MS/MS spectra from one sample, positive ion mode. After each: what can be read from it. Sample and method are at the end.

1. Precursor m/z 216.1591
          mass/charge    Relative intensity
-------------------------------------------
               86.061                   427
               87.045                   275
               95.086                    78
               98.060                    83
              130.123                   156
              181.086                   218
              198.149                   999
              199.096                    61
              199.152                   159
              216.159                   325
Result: Assigned ions: 198.149 C11H20NO2+, 130.123 C7H16NO+, 98.060 C5H8NO+, 95.086 C7H11+, 87.045 C4H7O2+, 86.061 C4H8NO+. Ion C11H22NO3+, likely [M+H]+ of C11H21NO3; structure open. Retention 1.9 min.

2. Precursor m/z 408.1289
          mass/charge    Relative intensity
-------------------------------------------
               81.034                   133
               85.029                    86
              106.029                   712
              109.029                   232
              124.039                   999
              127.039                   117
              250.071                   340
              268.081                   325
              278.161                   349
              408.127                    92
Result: Ion C19H22NO9+, likely [M+H]+ of C19H21NO9; structure open. Likely class: Organooxygen compounds. Retention 2.1 min.
Possible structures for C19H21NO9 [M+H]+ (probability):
0.07 COc1cc(O)ccc1OC1OC(COC(=O)c2cccnc2)C(O)C(O)C1O (in silico)
0.03 COc1cc(OC2OC(COC(=O)c3cccnc3)C(O)C(O)C2O)ccc1O (in silico)
0.90 none of these

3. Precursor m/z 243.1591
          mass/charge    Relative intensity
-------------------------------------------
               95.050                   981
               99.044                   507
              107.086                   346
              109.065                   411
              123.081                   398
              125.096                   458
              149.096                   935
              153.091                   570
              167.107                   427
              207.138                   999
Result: Fragment formulas: 207.138 C13H19O2+, 99.044 C5H7O2+, 95.050 C6H7O+. Ion formula C13H23O4+; adduct and structure open. Retention 2.0 min.

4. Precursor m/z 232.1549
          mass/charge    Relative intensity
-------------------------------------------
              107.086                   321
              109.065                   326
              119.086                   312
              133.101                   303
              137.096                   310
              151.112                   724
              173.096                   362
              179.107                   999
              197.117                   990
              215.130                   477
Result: Ion formula C11H22NO4+; adduct and structure open. Retention 2.1 min.

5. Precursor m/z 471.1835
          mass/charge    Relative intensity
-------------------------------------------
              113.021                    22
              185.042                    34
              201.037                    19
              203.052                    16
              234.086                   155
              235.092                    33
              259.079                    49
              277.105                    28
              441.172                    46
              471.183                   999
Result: Assigned ions: 441.172 C19H30NaO10+, 259.079 C9H16NaO7+, 185.042 C6H10NaO5+. Ion C20H32NaO11+, likely [M+Na]+ of C20H32O11; structure open. Likely class: Benzene and substituted derivatives. Retention 2.1 min.
Possible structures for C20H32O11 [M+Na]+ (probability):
0.19 COc1cc(CCCO)cc(OC)c1OC(CO)COC1OC(CO)C(O)C(O)C1O (in silico)
0.13 COc1cc(OC(CO)COC2OC(CO)C(O)C(O)C2O)c(OC)cc1CCCO
0.68 none of these

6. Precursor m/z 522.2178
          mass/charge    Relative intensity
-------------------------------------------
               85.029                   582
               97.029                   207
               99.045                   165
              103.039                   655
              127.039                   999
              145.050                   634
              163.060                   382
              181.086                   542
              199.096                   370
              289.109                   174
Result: Assigned ions: 145.050 C6H9O4+, 127.039 C6H7O3+, 103.039 C4H7O3+, 85.029 C4H5O2+. Ion C22H36NO13+, likely [M+NH4]+ of C22H32O13; structure open. Retention 2.0 min.

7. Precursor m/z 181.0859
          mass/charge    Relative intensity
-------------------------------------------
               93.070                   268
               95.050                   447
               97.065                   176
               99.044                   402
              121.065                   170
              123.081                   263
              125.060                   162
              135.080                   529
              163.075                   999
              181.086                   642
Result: Fragments: 163.075 C10H11O2+, 121.065 C8H9O+, 99.044 C5H7O2+, 97.065 C6H9O+, 95.050 C6H7O+, 93.070 C7H9+. Ion formula C10H13O3+; adduct and structure open. Retention 1.9 min.

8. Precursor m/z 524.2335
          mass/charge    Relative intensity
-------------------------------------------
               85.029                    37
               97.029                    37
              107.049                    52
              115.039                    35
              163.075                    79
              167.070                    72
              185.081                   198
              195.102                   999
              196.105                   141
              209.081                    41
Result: Fragment formulas: 195.102 C11H15O3+, 185.081 C9H13O4+, 163.075 C10H11O2+. Ion C22H38NO13+, likely [M+NH4]+ of C22H34O13; structure open. Retention 1.9 min.

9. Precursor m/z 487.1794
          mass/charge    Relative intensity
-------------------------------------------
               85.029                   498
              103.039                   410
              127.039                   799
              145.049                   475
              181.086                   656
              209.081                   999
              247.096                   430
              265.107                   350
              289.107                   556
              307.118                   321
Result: Ion formula C22H31O12+; adduct and structure open. Retention 2.1 min.

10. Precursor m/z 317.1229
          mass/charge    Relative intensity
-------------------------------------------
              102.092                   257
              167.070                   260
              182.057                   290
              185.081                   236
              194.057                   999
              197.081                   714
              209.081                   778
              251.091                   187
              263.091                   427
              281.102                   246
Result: Ion C14H21O8+, likely [M+H]+ of C14H20O8; structure open. Retention 1.9 min.

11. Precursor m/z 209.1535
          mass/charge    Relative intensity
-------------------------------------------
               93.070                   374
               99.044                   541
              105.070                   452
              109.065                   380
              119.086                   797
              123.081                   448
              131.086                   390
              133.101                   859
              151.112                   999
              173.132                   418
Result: Main product ions: 151.112 C10H15O+, 119.086 C9H11+, 105.070 C8H9+, 99.044 C5H7O2+. Ion formula C13H21O2+; adduct and structure open. Retention 2.1 min.

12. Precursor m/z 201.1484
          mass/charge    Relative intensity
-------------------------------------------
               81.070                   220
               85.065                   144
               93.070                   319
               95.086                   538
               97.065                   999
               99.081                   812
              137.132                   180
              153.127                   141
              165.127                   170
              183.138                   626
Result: Peaks explained: 183.138 C11H19O2+, 99.081 C6H11O+, 97.065 C6H9O+, 95.086 C7H11+. Ion C11H21O3+, likely [M+H]+ of C11H20O3; structure open. Retention 1.9 min.

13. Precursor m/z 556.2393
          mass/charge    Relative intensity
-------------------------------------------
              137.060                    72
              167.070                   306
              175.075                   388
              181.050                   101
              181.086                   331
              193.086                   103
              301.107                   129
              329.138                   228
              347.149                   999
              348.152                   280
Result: Peaks explained: 347.149 C19H23O6+, 181.086 C10H13O3+, 175.075 C11H11O2+, 167.070 C9H11O3+. Ion C26H38NO12+, likely [M+NH4]+ of C26H34O12; structure open. Likely class: 2-arylbenzofuran flavonoids. Retention 2.1 min.

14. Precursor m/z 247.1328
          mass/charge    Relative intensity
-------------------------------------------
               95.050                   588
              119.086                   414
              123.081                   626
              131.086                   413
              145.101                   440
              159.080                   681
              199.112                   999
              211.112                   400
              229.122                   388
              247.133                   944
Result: Ion formula C15H19O3+; adduct and structure open. Retention 2.1 min.

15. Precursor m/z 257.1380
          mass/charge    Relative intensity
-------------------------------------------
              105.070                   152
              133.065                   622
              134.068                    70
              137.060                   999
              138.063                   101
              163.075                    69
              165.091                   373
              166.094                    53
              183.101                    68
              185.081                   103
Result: Assigned ions: 165.091 C10H13O2+, 137.060 C8H9O2+, 133.065 C9H9O+, 105.070 C8H9+. Ion C13H21O5+, likely [M+H]+ of C13H20O5; structure open. Retention 1.9 min.
Possible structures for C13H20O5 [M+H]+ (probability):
0.18 2-[4-(3-Hydroxypropyl)-2-methoxyphenoxy]-1,3-propanediol, COc1cc(CCCO)ccc1OC(CO)CO
0.82 none of these

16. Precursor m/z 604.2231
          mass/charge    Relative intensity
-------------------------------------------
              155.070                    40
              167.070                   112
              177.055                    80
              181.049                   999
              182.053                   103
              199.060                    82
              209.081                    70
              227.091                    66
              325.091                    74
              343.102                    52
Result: Peaks explained: 199.060 C9H11O5+, 181.049 C9H9O4+, 167.070 C9H11O3+. Ion C26H38NO15+, likely [M+NH4]+ of C26H34O15; structure open. Likely class: Tannins. Retention 2.1 min.
Possible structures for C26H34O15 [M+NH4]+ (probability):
0.45 COc1cc(C(=O)OCC2OC(OC(CO)C(O)c3cc(OC)c(O)c(OC)c3)C(O)C(O)C2O)cc(OC)c1O
0.10 COc1cc(C(=O)OCC2OC(Oc3c(OC)cc(C(O)C(O)CO)cc3OC)C(O)C(O)C2O)cc(OC)c1O (in silico)
0.45 none of these

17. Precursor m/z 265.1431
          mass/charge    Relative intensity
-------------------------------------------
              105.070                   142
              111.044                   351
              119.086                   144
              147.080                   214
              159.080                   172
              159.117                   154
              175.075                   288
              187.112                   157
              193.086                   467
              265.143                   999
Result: Ion formula C15H21O4+; adduct and structure open. Retention 2.1 min.

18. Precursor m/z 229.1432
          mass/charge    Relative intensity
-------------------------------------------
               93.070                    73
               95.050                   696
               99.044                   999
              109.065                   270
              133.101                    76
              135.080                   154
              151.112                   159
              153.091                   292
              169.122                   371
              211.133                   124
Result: Ion formula C12H21O4+; adduct and structure open. Retention 1.9 min.

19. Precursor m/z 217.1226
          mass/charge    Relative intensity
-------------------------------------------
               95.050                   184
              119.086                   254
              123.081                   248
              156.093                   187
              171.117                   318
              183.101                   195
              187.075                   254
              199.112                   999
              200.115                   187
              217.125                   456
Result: Fragments: 199.112 C14H15O+, 187.075 C12H11O2+, 171.117 C13H15+, 119.086 C9H11+. Ion formula C14H17O2+; adduct and structure open. Retention 2.1 min.

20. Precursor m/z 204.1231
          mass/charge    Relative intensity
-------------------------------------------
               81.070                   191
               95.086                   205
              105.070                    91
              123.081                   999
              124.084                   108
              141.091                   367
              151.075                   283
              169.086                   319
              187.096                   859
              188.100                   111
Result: Assigned ions: 187.096 C9H15O4+, 169.086 C9H13O3+, 141.091 C8H13O2+. Ion formula C9H18NO4+; adduct and structure open. Retention 2.1 min.

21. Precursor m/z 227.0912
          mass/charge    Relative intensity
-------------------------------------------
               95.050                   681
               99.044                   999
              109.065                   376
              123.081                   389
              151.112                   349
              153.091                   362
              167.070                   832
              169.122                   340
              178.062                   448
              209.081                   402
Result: Ion formula C11H15O5+; adduct and structure open. Retention 1.9 min.

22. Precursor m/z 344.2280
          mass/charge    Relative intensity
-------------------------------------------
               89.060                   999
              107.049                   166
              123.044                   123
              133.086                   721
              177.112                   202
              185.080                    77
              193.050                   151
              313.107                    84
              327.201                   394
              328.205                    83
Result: [M+NH4]+ of C14H30O8: heptaethylene glycol, OCCOCCOCCOCCOCCOCCOCCO. Likely class: Organooxygen compounds. Retention 1.9 min.
Possible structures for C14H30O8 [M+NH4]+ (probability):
0.91 heptaethylene glycol, OCCOCCOCCOCCOCCOCCOCCO
0.09 none of these

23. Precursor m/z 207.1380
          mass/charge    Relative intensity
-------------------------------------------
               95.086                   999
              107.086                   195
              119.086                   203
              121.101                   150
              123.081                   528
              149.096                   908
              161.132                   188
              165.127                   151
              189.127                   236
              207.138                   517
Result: Ion formula C13H19O2+; adduct and structure open. Retention 2.0 min.

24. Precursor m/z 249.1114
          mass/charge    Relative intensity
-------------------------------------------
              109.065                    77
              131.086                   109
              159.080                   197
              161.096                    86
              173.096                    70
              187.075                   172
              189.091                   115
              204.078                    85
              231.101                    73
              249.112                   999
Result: Peaks explained: 187.075 C12H11O2+, 159.080 C11H11O+. Ion formula C14H17O4+; adduct and structure open. Retention 2.1 min.

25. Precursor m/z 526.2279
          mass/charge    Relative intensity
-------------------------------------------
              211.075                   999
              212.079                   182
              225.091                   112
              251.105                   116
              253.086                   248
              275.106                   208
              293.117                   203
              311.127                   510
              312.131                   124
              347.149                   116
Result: Fragment formulas: 275.106 C19H15O2+, 253.086 C16H13O3+, 211.075 C14H11O2+. Ion C25H36NO11+, likely [M+NH4]+ of C25H32O11; structure open. Likely class: Diarylheptanoids. Retention 2.0 min.

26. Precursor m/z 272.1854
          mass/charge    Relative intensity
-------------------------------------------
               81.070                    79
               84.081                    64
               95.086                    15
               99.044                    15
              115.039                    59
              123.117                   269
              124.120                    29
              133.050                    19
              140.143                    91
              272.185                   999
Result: Ion C14H26NO4+, likely [M+H]+ of C14H25NO4; structure open. Retention 1.9 min.
Possible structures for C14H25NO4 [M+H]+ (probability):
0.39 CC1(C)CC(OC(=O)CCCC(=O)O)CC(C)(C)N1
0.24 COC(=O)CCC(=O)OC1CC(C)(C)NC(C)(C)C1
0.05 CC(CC(=O)OC1CC(C)(C)NC(C)(C)C1)C(=O)O
0.32 none of these

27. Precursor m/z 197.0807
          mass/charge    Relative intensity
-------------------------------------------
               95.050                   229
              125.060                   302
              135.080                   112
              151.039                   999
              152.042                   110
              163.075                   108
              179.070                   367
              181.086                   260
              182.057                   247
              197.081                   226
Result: Ion formula C10H13O4+; adduct and structure open. Retention 1.9 min.

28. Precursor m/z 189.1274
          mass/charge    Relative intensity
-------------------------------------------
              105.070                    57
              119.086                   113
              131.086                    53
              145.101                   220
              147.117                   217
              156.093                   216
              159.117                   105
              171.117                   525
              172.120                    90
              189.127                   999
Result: Ion formula C13H17O+; adduct and structure open. Retention 1.9 min.

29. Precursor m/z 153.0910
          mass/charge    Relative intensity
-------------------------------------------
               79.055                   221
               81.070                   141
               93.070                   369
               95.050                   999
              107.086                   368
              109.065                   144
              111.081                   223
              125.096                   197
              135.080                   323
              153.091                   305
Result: Ion formula C9H13O2+; adduct and structure open. Retention 2.0 min.

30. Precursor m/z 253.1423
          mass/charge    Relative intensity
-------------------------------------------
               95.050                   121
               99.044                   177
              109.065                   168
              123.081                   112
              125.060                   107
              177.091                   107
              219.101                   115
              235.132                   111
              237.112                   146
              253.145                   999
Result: Ion formula C14H21O4+; adduct and structure open. Another ion of the same compound would help confirm this. Retention 2.1 min.

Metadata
Listed for the study as a whole: Homo sapiens, environmental samples
Acquired on: Orbitrap (Q-Exactive)
Study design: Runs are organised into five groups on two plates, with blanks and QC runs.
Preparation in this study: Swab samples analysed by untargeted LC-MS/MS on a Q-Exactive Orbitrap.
Run details: material: swab
